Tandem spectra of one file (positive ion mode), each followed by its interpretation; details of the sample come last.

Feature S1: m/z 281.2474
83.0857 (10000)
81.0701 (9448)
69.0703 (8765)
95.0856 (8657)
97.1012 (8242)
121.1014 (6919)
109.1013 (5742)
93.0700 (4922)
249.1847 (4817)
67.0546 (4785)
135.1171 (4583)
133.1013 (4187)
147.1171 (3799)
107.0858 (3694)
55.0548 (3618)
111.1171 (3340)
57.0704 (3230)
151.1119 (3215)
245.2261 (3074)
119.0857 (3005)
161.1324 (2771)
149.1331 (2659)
Composition C18H33O2+; not identified further. Estimated probability 1.00. Observed at 4.6 min.
Annotated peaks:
245.2261 = C18H29+ (loss of 2 H2O)
151.1119 = C10H15O+
149.1331 = C11H17+
147.1171 = C11H15+
135.1171 = C10H15+
133.1013 = C10H13+
119.0857 = C9H11+
111.1171 = C8H15+
109.1013 = C8H13+
107.0858 = C8H11+
97.1012 = C7H13+
95.0856 = C7H11+
93.0700 = C7H9+
83.0857 = C6H11+
81.0701 = C6H9+
69.0703 = C5H9+
67.0546 = C5H7+
57.0704 = C4H9+
55.0548 = C4H7+

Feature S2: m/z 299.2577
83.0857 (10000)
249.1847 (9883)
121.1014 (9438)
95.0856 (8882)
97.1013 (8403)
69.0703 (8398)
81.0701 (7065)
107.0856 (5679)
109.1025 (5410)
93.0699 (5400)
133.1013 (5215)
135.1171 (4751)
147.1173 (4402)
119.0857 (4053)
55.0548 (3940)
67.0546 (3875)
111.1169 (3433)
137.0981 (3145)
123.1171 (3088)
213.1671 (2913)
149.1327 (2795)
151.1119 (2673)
Composition C18H35O3+; not identified further. Estimated probability 0.99. Observed at 4.6 min.
Annotated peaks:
151.1119 = C10H15O+
149.1327 = C11H17+
147.1173 = C11H15+
135.1171 = C10H15+
133.1013 = C10H13+
123.1171 = C9H15+
119.0857 = C9H11+
111.1169 = C8H15+
109.1025 = C8H13+
107.0856 = C8H11+
97.1013 = C7H13+
95.0856 = C7H11+
93.0699 = C7H9+
83.0857 = C6H11+
81.0701 = C6H9+
69.0703 = C5H9+
67.0546 = C5H7+
55.0548 = C4H7+

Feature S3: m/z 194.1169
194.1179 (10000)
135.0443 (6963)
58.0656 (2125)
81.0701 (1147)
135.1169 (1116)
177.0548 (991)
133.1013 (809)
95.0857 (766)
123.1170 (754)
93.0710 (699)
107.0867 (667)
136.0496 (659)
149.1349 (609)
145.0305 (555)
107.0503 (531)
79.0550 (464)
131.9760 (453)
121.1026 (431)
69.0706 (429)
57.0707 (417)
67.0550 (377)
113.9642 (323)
Composition C11H16NO2+; not identified further. Estimated probability 1.00. Observed at 4.6 min.
Structure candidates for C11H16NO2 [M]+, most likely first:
(4-carboxyphenyl)methyl-trimethylazanium, C[N+](C)(C)Cc1ccc(C(=O)O)cc1, p=0.30
other, p=0.70
Annotated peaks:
194.1179 = C11H16NO2+ precursor
135.1169 = C10H15+ (loss of CHNO2)
135.0443 = C8H7O2+ (loss of C3H9N)
133.1013 = C10H13+ (loss of CH3NO2)
123.1170 = C9H15+ (loss of C2HNO2)
107.0867 = C8H11+ (loss of C3H5NO2)
107.0503 = C7H7O+ (loss of C4H9NO)
95.0857 = C7H11+ (loss of C4H5NO2)
93.0710 = C7H9+
81.0701 = C6H9+
79.0550 = C6H7+
69.0706 = C5H9+
67.0550 = C5H7+
58.0656 = C3H8N+
57.0707 = C4H9+

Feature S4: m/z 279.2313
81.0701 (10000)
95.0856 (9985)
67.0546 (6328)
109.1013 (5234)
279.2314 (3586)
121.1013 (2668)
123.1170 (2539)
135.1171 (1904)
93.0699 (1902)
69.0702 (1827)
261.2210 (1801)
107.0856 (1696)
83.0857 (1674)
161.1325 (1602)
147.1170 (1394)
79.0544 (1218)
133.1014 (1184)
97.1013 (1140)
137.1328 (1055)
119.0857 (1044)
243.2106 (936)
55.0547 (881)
Composition C18H31O2+; not identified further. Likely class: Fatty Acyls. Possibly formed in the source. Estimated probability 1.00. Observed at 4.7 min.
Annotated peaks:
279.2314 = C18H31O2+ precursor
261.2210 = C18H29O+ (loss of H2O)
243.2106 = C18H27+ (loss of 2 H2O)
161.1325 = C12H17+
147.1170 = C11H15+
137.1328 = C10H17+
135.1171 = C10H15+
133.1014 = C10H13+
123.1170 = C9H15+
119.0857 = C9H11+
109.1013 = C8H13+
107.0856 = C8H11+
97.1013 = C7H13+
95.0856 = C7H11+
93.0699 = C7H9+
83.0857 = C6H11+
81.0701 = C6H9+
79.0544 = C6H7+
69.0702 = C5H9+
67.0546 = C5H7+
55.0547 = C4H7+

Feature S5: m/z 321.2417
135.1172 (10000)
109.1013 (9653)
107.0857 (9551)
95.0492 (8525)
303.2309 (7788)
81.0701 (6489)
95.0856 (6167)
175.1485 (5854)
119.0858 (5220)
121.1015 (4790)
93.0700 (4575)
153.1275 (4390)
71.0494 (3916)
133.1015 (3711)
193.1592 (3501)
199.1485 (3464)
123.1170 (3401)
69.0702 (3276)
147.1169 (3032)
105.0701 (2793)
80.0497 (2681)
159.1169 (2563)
Ion C20H33O3+, likely [M+H]+ of C20H32O3; structure open. Estimated probability 0.77. Observed at 4.8 min.
Annotated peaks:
303.2309 = C20H31O2+ (loss of H2O)
193.1592 = C13H21O+
175.1485 = C13H19+
159.1169 = C12H15+
153.1275 = C10H17O+
147.1169 = C11H15+
135.1172 = C10H15+
133.1015 = C10H13+
123.1170 = C9H15+
119.0858 = C9H11+
109.1013 = C8H13+
107.0857 = C8H11+
105.0701 = C8H9+
95.0856 = C7H11+
95.0492 = C6H7O+
93.0700 = C7H9+
81.0701 = C6H9+
71.0494 = C4H7O+
69.0702 = C5H9+

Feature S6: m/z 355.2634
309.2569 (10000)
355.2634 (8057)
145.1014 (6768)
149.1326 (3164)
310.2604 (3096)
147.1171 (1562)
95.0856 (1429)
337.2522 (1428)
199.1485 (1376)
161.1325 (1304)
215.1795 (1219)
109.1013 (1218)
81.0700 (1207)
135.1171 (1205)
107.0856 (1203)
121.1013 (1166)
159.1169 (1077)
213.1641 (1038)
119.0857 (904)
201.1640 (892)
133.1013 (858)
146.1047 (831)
Composition C24H35O2+; not identified further. Possibly formed in the source. Estimated probability 1.00. Observed at 4.8 min.
Annotated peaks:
355.2634 = C24H35O2+ precursor
337.2522 = C24H33O+ (loss of H2O)
309.2569 = C23H33+ (loss of CH2O2)
215.1795 = C16H23+
213.1641 = C16H21+
201.1640 = C15H21+
199.1485 = C15H19+
161.1325 = C12H17+
159.1169 = C12H15+
149.1326 = C11H17+
147.1171 = C11H15+
145.1014 = C11H13+
135.1171 = C10H15+
133.1013 = C10H13+
119.0857 = C9H11+
109.1013 = C8H13+
107.0856 = C8H11+
95.0856 = C7H11+
81.0700 = C6H9+

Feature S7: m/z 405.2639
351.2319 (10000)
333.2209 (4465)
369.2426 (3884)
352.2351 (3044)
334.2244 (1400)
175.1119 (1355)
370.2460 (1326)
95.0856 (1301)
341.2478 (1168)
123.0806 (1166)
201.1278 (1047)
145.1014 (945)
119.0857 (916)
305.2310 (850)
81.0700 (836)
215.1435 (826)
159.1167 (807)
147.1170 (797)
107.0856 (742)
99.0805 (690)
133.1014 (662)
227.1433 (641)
Ion C24H37O5+, likely [M+H]+ of C24H36O5; structure open. Estimated probability 0.93. Observed at 4.8 min.
Structure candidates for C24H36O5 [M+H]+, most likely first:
6,7-diketolithocholic acid, CC(CCC(=O)O)C1CCC2C3C(=O)C(=O)C4CC(O)CCC4(C)C3CCC12C, p=0.07
2beta,3beta-Dihydroxy-6-oxo-5alpha-chol-7-en-24-oic acid, CC(CCC(=O)O)C1CCC2C3=CC(=O)C4CC(O)C(O)CC4(C)C3CCC21C, p=0.04
other, p=0.89
Annotated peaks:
369.2426 = C24H33O3+ (loss of 2 H2O)
351.2319 = C24H31O2+ (loss of 3 H2O)
341.2478 = C23H33O2+ (loss of CH2O2 + H2O)
333.2209 = C24H29O+ (loss of H8O4)
305.2310 = C16H33O5+
227.1433 = C16H19O+
215.1435 = C15H19O+
201.1278 = C14H17O+
175.1119 = C12H15O+
159.1167 = C12H15+
147.1170 = C11H15+
145.1014 = C11H13+
133.1014 = C10H13+
123.0806 = C8H11O+
119.0857 = C9H11+
107.0856 = C8H11+
99.0805 = C6H11O+
95.0856 = C7H11+
81.0700 = C6H9+

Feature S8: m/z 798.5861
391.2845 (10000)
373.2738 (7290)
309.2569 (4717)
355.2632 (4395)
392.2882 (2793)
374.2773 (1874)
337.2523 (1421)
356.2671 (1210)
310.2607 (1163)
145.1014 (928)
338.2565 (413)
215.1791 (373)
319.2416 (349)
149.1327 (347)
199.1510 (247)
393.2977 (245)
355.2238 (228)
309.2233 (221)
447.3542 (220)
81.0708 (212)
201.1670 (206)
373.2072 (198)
Composition C48H80NO8+; not identified further. Another ion of the same compound would help confirm this. Estimated probability 0.91. Observed at 4.8 min.
Annotated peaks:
391.2845 = C24H39O4+
373.2738 = C24H37O3+
355.2632 = C24H35O2+
337.2523 = C24H33O+
309.2569 = C23H33+
145.1014 = C11H13+

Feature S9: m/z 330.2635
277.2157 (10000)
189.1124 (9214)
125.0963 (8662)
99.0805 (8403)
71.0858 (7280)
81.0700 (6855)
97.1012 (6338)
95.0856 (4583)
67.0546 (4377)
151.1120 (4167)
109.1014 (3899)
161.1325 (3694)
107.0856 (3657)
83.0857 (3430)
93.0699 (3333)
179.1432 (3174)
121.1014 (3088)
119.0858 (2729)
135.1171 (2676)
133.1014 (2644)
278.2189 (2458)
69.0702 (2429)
Ion C18H36NO4+, likely [M+NH4]+ of C18H32O4; structure open. Estimated probability 0.97. Observed at 4.9 min.
Annotated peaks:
277.2157 = C18H29O2+ (loss of 2 H2O + NH3)
189.1124 = C9H17O4+
179.1432 = C12H19O+
161.1325 = C12H17+
151.1120 = C10H15O+
135.1171 = C10H15+
133.1014 = C10H13+
125.0963 = C8H13O+
119.0858 = C9H11+
109.1014 = C8H13+
107.0856 = C8H11+
99.0805 = C6H11O+
97.1012 = C7H13+
95.0856 = C7H11+
93.0699 = C7H9+
83.0857 = C6H11+
81.0700 = C6H9+
71.0858 = C5H11+
69.0702 = C5H9+
67.0546 = C5H7+

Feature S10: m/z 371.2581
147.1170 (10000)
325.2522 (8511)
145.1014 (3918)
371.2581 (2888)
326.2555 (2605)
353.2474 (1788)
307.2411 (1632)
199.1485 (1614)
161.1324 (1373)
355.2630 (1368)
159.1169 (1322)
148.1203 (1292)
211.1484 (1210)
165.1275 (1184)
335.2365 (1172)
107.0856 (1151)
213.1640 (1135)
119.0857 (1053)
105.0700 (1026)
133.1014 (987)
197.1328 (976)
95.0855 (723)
Composition C24H35O3+; not identified further. Estimated probability 1.00. Observed at 4.9 min.
Annotated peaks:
371.2581 = C24H35O3+ precursor
353.2474 = C24H33O2+ (loss of H2O)
335.2365 = C24H31O+ (loss of 2 H2O)
325.2522 = C23H33O+ (loss of CH2O2)
307.2411 = C23H31+ (loss of CH2O2 + H2O)
213.1640 = C16H21+
211.1484 = C16H19+
199.1485 = C15H19+
197.1328 = C15H17+
165.1275 = C11H17O+
161.1324 = C12H17+
159.1169 = C12H15+
147.1170 = C11H15+
145.1014 = C11H13+
133.1014 = C10H13+
119.0857 = C9H11+
107.0856 = C8H11+
105.0700 = C8H9+
95.0855 = C7H11+

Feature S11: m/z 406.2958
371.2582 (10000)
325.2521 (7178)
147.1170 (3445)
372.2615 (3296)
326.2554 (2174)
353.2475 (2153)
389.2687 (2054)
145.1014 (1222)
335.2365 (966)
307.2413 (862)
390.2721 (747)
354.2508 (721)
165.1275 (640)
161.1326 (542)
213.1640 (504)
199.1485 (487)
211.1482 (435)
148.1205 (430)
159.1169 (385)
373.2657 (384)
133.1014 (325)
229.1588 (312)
Ion C24H40NO4+, likely [M+NH4]+ of C24H36O4; structure open. Estimated probability 0.98. Observed at 4.9 min.
Structure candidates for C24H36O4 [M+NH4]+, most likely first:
3,12-Diketocholanic acid, CC(CCC(=O)O)C1CCC2C3CCC4CC(=O)CCC4(C)C3CC(=O)C12C, p=0.45
3,7-Diketocholanic acid, CC(CCC(=O)O)C1CCC2C3C(=O)CC4CC(=O)CCC4(C)C3CCC12C, p=0.07
other, p=0.48
Annotated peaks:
389.2687 = C24H37O4+ (loss of NH3)
371.2582 = C24H35O3+ (loss of H2O + NH3)
353.2475 = C24H33O2+ (loss of 2 H2O + NH3)
335.2365 = C24H31O+ (loss of H9NO3)
325.2521 = C23H33O+ (loss of CH7NO3)
307.2413 = C23H31+ (loss of CH9NO4)
213.1640 = C16H21+
211.1482 = C16H19+
199.1485 = C15H19+
165.1275 = C11H17O+
161.1326 = C12H17+
147.1170 = C11H15+
145.1014 = C11H13+

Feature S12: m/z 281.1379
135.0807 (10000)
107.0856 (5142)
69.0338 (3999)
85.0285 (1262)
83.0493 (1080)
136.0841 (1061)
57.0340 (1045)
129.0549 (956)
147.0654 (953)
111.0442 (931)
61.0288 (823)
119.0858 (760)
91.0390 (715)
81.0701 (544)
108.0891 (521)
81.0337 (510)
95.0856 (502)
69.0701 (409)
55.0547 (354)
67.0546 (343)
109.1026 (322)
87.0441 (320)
Composition C15H21O5+; not identified further. Estimated probability 1.00. Observed at 4.9 min.
Structure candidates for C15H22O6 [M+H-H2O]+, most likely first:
Cc1ccc(C2OC(CO)C(O)C(C(O)CO)O2)cc1C, p=0.27
Cc1ccc(C2OCC(O)C(C(O)C(O)CO)O2)cc1C, p=0.09
Cc1ccc(C2OCC(O)C(C(O)C(O)CO)O2)c(C)c1, p=0.07
other, p=0.57
Annotated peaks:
147.0654 = C6H11O4+
135.0807 = C9H11O+
129.0549 = C6H9O3+
119.0858 = C9H11+
111.0442 = C6H7O2+
107.0856 = C8H11+
95.0856 = C7H11+
91.0390 = C3H7O3+
85.0285 = C4H5O2+
83.0493 = C5H7O+
81.0701 = C6H9+
81.0337 = C5H5O+
69.0701 = C5H9+
69.0338 = C4H5O+
61.0288 = C2H5O2+
57.0340 = C3H5O+

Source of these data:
Species: Mus musculus
Acquired on: Q-Exactive
Preparation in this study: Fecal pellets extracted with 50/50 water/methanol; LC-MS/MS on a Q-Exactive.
Run details: latitude and longitude as deposited: 32.84 N, 117.26 W; setting: On counter; dose: 8 weeks; treatment: room air control; time: collection 1; medium: high-fat diet; genotype: LDLR knockout; extract: 50/50 water/methanol; cage: 4; material: feces
Title: Mouse Fecal Metabolites
MassIVE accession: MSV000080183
